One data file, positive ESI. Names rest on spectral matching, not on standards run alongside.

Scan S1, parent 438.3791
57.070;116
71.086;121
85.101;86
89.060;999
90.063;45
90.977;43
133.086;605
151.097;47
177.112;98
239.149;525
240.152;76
C23H52NO6+; most likely C23H48O6 as [M+NH4]+. No structure assigned. Likely class: Organooxygen compounds. Elutes at 6.4 min.
Annotated peaks: 239.149 = C10H23O6+; 151.097 = C6H15O4+; 85.101 = C6H13+; 71.086 = C5H11+; 57.070 = C4H9+
Possible structures for C23H48O6 [M+NH4]+ (probability): 2-[2-[2-[2-(2-tridecoxyethoxy)ethoxy]ethoxy]ethoxy]ethanol, CCCCCCCCCCCCCOCCOCCOCCOCCOCCO, p=0.13; CCCCCCCCCCCC(C)OCCOCCOCCOCCOCCO (in silico), p=0.08; CCCCCCCC(CCCCC)OCCOCCOCCOCCOCCO, p=0.03; other, p=0.76

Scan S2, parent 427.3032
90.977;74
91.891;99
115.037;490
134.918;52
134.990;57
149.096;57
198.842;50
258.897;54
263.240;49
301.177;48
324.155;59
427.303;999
No confident match or formula. Elutes at 5.4 min.

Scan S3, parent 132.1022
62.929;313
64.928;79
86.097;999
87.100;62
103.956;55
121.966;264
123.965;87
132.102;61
C6H14NO2+; most likely C6H13NO2 as [M+H]+. No structure assigned. Likely class: Carboxylic acids and derivatives. Elutes at 5.3 min.
Annotated peaks: 132.102 = precursor; 86.097 = C5H12N+ (loss of CH2O2)
Possible structures for C6H13NO2 [M+H]+ (probability): Leucine, CC(C)CC(N)C(=O)O, p=0.33; Isoleucine, CCC(C)C(N)C(=O)O, p=0.13; other, p=0.54

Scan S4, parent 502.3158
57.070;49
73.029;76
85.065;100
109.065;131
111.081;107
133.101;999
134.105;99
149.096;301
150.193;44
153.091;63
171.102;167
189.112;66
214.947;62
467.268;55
[M+NH4]+ of C29H40O6; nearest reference CCCc1ccc(C2OC(C(O)CO)C3OC(c4ccc(CCC)cc4)OC(CCC)C3O2)cc1, or a close isomer. Class: Benzenoids / Benzene and substituted derivatives. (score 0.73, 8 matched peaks). Elutes at 6.5 min.
Annotated peaks: 189.112 = C9H17O4+; 171.102 = C9H15O3+; 153.091 = C9H13O2+; 149.096 = C10H13O+; 133.101 = C10H13+; 109.065 = C7H9O+; 85.065 = C5H9O+

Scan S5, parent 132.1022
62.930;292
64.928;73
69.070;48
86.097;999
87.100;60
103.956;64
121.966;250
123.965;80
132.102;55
C6H14NO2+; most likely C6H13NO2 as [M+H]+. No structure assigned. Likely class: Carboxylic acids and derivatives. Elutes at 5.1 min.
Annotated peaks: 132.102 = precursor; 86.097 = C5H12N+ (loss of CH2O2); 69.070 = C5H9+ (loss of CH5NO2)
Possible structures for C6H13NO2 [M+H]+ (probability): Leucine, CC(C)CC(N)C(=O)O, p=0.34; Isoleucine, CCC(C)C(N)C(=O)O, p=0.13; other, p=0.53

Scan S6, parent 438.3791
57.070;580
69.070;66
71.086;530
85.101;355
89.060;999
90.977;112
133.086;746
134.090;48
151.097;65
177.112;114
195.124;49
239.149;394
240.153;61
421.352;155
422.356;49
C23H52NO6+; most likely C23H48O6 as [M+NH4]+. No structure assigned. Likely class: Organooxygen compounds. Elutes at 6.0 min.
Annotated peaks: 421.352 = C23H49O6+ (loss of NH3); 239.149 = C10H23O6+; 195.124 = C8H19O5+; 151.097 = C6H15O4+; 85.101 = C6H13+; 71.086 = C5H11+; 69.070 = C5H9+; 57.070 = C4H9+
Possible structures for C23H48O6 [M+NH4]+ (probability): 2-[2-[2-[2-(2-tridecoxyethoxy)ethoxy]ethoxy]ethoxy]ethanol, CCCCCCCCCCCCCOCCOCCOCCOCCOCCO, p=0.30; other, p=0.70

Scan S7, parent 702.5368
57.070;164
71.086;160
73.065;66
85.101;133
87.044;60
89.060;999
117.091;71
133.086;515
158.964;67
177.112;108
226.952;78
C35H76NO12+; most likely C35H72O12 as [M+NH4]+. No structure assigned. Likely class: Organooxygen compounds. Elutes at 6.2 min.
Annotated peaks: 177.112 = C8H17O4+; 133.086 = C6H13O3+; 117.091 = C6H13O2+; 89.060 = C4H9O2+; 87.044 = C4H7O2+; 85.101 = C6H13+; 73.065 = C4H9O+; 71.086 = C5H11+; 57.070 = C4H9+
Possible structures for C35H72O12 [M+NH4]+ (probability): CCCCCCCCCCCCCOCCOCCOCCOCCOCCOCCOCCOCCOCCOCCOCCO, p=0.30; CC(C)CCCCCCCCCCOCCOCCOCCOCCOCCOCCOCCOCCOCCOCCOCCO, p=0.08; other, p=0.62

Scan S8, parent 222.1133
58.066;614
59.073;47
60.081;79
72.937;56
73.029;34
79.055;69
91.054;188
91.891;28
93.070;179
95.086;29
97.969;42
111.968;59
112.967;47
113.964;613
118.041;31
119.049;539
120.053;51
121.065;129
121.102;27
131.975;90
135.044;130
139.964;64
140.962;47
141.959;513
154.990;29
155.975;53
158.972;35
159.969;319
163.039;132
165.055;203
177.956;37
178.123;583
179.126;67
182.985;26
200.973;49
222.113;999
Ion formula C12H16NO3+; adduct and structure open. Elutes at 5.1 min.
Annotated peaks: 222.113 = precursor; 178.123 = C11H16NO+ (loss of CO2); 165.055 = C9H9O3+ (loss of C3H7N); 163.039 = C9H7O3+ (loss of C3H9N); 135.044 = C8H7O2+ (loss of C4H9NO); 121.102 = C9H13+; 121.065 = C8H9O+; 119.049 = C8H7O+; 95.086 = C7H11+; 93.070 = C7H9+; 91.054 = C7H7+; 79.055 = C6H7+; 73.029 = C3H5O2+; 60.081 = C3H10N+; 58.066 = C3H8N+

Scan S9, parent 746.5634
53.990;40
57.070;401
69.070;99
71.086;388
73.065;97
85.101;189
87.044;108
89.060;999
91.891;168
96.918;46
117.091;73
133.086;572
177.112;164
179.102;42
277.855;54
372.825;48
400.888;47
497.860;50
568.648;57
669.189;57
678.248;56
C37H80NO13+; most likely C37H76O13 as [M+NH4]+. No structure assigned. Likely class: Organooxygen compounds. Elutes at 5.9 min.
Annotated peaks: 177.112 = C8H17O4+; 133.086 = C6H13O3+; 117.091 = C6H13O2+; 89.060 = C4H9O2+; 87.044 = C4H7O2+; 85.101 = C6H13+; 73.065 = C4H9O+; 71.086 = C5H11+; 69.070 = C5H9+; 57.070 = C4H9+
Possible structures for C37H76O13 [M+NH4]+ (probability): CCCCCCCCCCCCCOCCOCCOCCOCCOCCOCCOCCOCCOCCOCCOCCOCCO, p=0.30; CC(C)CCCCCCCCCCOCCOCCOCCOCCOCCOCCOCCOCCOCCOCCOCCOCCO, p=0.06; other, p=0.64

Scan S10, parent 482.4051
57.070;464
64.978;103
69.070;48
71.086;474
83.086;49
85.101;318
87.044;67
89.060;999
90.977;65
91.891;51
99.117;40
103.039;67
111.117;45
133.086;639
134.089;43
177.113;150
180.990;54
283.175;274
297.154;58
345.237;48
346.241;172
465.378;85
C25H56NO7+; most likely C25H52O7 as [M+NH4]+. No structure assigned. Likely class: Organooxygen compounds. Elutes at 6.0 min.
Annotated peaks: 465.378 = C25H53O7+ (loss of NH3); 283.175 = C12H27O7+; 111.117 = C8H15+; 103.039 = C4H7O3+; 99.117 = C7H15+; 87.044 = C4H7O2+; 85.101 = C6H13+; 83.086 = C6H11+; 71.086 = C5H11+; 69.070 = C5H9+; 57.070 = C4H9+
Possible structures for C25H52O7 [M+NH4]+ (probability): CCCCCCCCCCCCCOCCOCCOCCOCCOCCOCCO, p=0.30; CC(C)CCCCCCCCCCOCCOCCOCCOCCOCCOCCO, p=0.11; other, p=0.59

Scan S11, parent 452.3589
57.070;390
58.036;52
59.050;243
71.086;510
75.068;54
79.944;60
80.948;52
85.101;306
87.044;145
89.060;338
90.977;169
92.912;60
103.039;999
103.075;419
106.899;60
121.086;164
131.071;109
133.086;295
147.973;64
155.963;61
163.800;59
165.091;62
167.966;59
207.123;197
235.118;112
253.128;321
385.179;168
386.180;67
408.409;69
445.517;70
C23H50NO7+; most likely C23H46O7 as [M+NH4]+. No structure assigned. Likely class: Carboxylic acids and derivatives. Elutes at 6.1 min.
Annotated peaks: 253.128 = C10H21O7+; 235.118 = C10H19O6+; 207.123 = C9H19O5+; 165.091 = C10H13O2+; 133.086 = C6H13O3+; 131.071 = C6H11O3+; 121.086 = C5H13O3+; 103.075 = C5H11O2+; 103.039 = C4H7O3+; 89.060 = C4H9O2+; 87.044 = C4H7O2+; 85.101 = C6H13+; 71.086 = C5H11+; 59.050 = C3H7O+; 57.070 = C4H9+
Possible structures for C23H46O7 [M+NH4]+ (probability): CCCCCCCCCCCCCOCCOCCOCCOCCOCC(=O)O, p=0.30; CCCCCCCCCCCCCOC(=O)COCCOCCOCCOCCO, p=0.18; other, p=0.52

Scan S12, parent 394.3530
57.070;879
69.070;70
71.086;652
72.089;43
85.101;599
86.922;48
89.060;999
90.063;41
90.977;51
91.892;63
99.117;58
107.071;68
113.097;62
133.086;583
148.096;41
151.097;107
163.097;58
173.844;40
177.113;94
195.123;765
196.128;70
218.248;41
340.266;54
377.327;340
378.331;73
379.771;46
C21H48NO5+; most likely C21H44O5 as [M+NH4]+. No structure assigned. Likely class: Organooxygen compounds. Elutes at 6.0 min.
Annotated peaks: 377.327 = C21H45O5+ (loss of NH3); 195.123 = C8H19O5+; 163.097 = C7H15O4+; 151.097 = C6H15O4+; 113.097 = C7H13O+; 107.071 = C4H11O3+; 99.117 = C7H15+; 85.101 = C6H13+; 71.086 = C5H11+; 69.070 = C5H9+; 57.070 = C4H9+
Possible structures for C21H44O5 [M+NH4]+ (probability): 2-[2-[2-(2-tridecoxyethoxy)ethoxy]ethoxy]ethanol, CCCCCCCCCCCCCOCCOCCOCCOCCO, p=0.30; 2-[2-[2-[2-(11-methyldodecoxy)ethoxy]ethoxy]ethoxy]ethanol, CC(C)CCCCCCCCCCOCCOCCOCCOCCO, p=0.05; other, p=0.65

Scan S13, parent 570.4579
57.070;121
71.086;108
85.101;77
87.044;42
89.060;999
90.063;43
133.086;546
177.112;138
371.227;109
C29H64NO9+; most likely C29H60O9 as [M+NH4]+. No structure assigned. Likely class: Organooxygen compounds. Elutes at 6.3 min.
Annotated peaks: 371.227 = C16H35O9+; 177.112 = C8H17O4+; 133.086 = C6H13O3+; 89.060 = C4H9O2+; 87.044 = C4H7O2+; 85.101 = C6H13+; 71.086 = C5H11+; 57.070 = C4H9+
Possible structures for C29H60O9 [M+NH4]+ (probability): CCCCCCCCCCCC(C)OCCOCCOCCOCCOCCOCCOCCOCCO, p=0.26; CCCCCCCCCCCCCOCCOCCOCCOCCOCCOCCOCCOCCO, p=0.14; CCCCCCCCCCC(CC)OCCOCCOCCOCCOCCOCCOCCOCCO (in silico), p=0.04; CCCCCCC(CCCCCC)OCCOCCOCCOCCOCCOCCOCCOCCO (in silico), p=0.03; other, p=0.53

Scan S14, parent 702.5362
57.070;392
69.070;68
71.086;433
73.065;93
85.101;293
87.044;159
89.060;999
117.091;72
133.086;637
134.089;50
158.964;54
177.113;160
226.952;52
C35H76NO12+; most likely C35H72O12 as [M+NH4]+. No structure assigned. Likely class: Organooxygen compounds. Elutes at 5.9 min.
Annotated peaks: 177.113 = C8H17O4+; 133.086 = C6H13O3+; 117.091 = C6H13O2+; 89.060 = C4H9O2+; 87.044 = C4H7O2+; 85.101 = C6H13+; 73.065 = C4H9O+; 71.086 = C5H11+; 69.070 = C5H9+; 57.070 = C4H9+
Possible structures for C35H72O12 [M+NH4]+ (probability): CCCCCCCCCCCCCOCCOCCOCCOCCOCCOCCOCCOCCOCCOCCOCCO, p=0.30; CC(C)CCCCCCCCCCOCCOCCOCCOCCOCCOCCOCCOCCOCCOCCOCCO, p=0.08; other, p=0.62

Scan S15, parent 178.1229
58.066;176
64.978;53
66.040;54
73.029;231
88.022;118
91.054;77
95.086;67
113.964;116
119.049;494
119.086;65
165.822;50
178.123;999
Ion formula C11H16NO+; adduct and structure open. Elutes at 5.2 min.
Annotated peaks: 178.123 = precursor; 119.086 = C9H11+ (loss of C2H5NO); 119.049 = C8H7O+ (loss of C3H9N); 95.086 = C7H11+ (loss of C4H5NO); 91.054 = C7H7+ (loss of C4H9NO); 58.066 = C3H8N+
Possible structures for C11H16NO [M]+ (probability): trimethyl(phenacyl)azanium, C[N+](C)(C)CC(=O)c1ccccc1, p=0.26; (2-formylphenyl)methyl-trimethylazanium, C[N+](C)(C)Cc1ccccc1C=O, p=0.20; (3-formylphenyl)methyl-trimethylazanium, C[N+](C)(C)Cc1cccc(C=O)c1, p=0.13; [(E)-2-(4-hydroxyphenyl)ethenyl]-trimethylazanium, C[N+](C)(C)C=Cc1ccc(O)cc1, p=0.12; (4-formylphenyl)methyl-trimethylazanium, C[N+](C)(C)Cc1ccc(C=O)cc1, p=0.05; other, p=0.24

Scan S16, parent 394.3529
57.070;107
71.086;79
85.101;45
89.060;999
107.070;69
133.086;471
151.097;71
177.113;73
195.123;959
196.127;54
C21H48NO5+; most likely C21H44O5 as [M+NH4]+. No structure assigned. Likely class: Organooxygen compounds. Elutes at 6.4 min.
Annotated peaks: 195.123 = C8H19O5+; 151.097 = C6H15O4+; 107.070 = C4H11O3+; 85.101 = C6H13+; 71.086 = C5H11+; 57.070 = C4H9+
Possible structures for C21H44O5 [M+NH4]+ (probability): 2-[2-[2-(2-tridecoxyethoxy)ethoxy]ethoxy]ethanol, CCCCCCCCCCCCCOCCOCCOCCOCCO, p=0.30; 2-[2-[2-[2-(11-methyldodecoxy)ethoxy]ethoxy]ethoxy]ethanol, CC(C)CCCCCCCCCCOCCOCCOCCOCCO, p=0.05; other, p=0.65

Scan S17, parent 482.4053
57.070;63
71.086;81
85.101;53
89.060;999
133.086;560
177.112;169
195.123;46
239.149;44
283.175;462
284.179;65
C25H56NO7+; most likely C25H52O7 as [M+NH4]+. No structure assigned. Likely class: Organooxygen compounds. Elutes at 6.3 min.
Annotated peaks: 283.175 = C12H27O7+; 239.149 = C10H23O6+; 195.123 = C8H19O5+; 85.101 = C6H13+; 71.086 = C5H11+; 57.070 = C4H9+
Possible structures for C25H52O7 [M+NH4]+ (probability): CCCCCCCCCCCCCOCCOCCOCCOCCOCCOCCO, p=0.28; CCCCCCCCCCCC(C)OCCOCCOCCOCCOCCOCCO (in silico), p=0.06; other, p=0.66

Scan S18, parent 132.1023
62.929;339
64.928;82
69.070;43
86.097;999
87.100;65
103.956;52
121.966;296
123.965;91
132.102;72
C6H14NO2+; most likely C6H13NO2 as [M+H]+. No structure assigned. Likely class: Carboxylic acids and derivatives. Elutes at 5.7 min.
Annotated peaks: 132.102 = precursor; 86.097 = C5H12N+ (loss of CH2O2); 69.070 = C5H9+ (loss of CH5NO2)
Possible structures for C6H13NO2 [M+H]+ (probability): Leucine, CC(C)CC(N)C(=O)O, p=0.34; Isoleucine, CCC(C)C(N)C(=O)O, p=0.13; other, p=0.53

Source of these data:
Source: Homo sapiens
MS platform: Q Exactive
Study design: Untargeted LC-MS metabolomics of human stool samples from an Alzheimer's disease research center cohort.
Material: stool
Study: U19 Stanford ADRC Samples
Keywords: metabolomics, stool samples
Repository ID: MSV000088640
